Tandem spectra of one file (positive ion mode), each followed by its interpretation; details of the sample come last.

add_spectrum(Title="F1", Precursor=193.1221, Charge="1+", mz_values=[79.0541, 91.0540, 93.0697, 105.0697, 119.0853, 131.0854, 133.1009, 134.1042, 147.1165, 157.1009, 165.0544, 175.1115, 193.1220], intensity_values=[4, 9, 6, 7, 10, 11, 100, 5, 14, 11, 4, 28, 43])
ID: Composition C12H17O2+; not identified further. Confidence 1.00. Observed at 370 s.

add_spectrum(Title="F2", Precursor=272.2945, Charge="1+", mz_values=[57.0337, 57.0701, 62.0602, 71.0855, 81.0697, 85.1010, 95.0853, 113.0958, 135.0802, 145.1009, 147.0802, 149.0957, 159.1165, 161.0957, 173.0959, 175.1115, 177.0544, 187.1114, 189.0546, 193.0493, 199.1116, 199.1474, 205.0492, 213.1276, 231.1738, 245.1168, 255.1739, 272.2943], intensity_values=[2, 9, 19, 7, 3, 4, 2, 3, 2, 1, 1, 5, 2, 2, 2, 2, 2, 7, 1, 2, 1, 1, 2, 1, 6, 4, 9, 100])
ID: Composition C17H38NO+; not identified further. Confidence 0.95. Observed at 370 s.

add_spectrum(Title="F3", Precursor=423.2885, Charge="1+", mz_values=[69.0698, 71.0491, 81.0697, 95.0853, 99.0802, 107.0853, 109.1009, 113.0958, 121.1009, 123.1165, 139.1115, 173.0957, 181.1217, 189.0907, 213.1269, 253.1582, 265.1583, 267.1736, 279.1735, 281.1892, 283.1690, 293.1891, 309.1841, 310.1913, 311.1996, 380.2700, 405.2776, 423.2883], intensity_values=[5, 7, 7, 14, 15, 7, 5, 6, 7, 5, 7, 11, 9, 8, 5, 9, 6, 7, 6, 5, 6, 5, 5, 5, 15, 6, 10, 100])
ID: Composition C28H39O3+; not identified further. Confidence 1.00. Observed at 370 s.

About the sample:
Organism: Alternaria
Acquired on: Q Exactive
Sample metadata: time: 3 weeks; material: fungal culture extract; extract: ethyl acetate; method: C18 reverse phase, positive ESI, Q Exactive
Study: Chemical and Genetic Fungal Diversity
Keywords: LCMS, ALTERNARIA
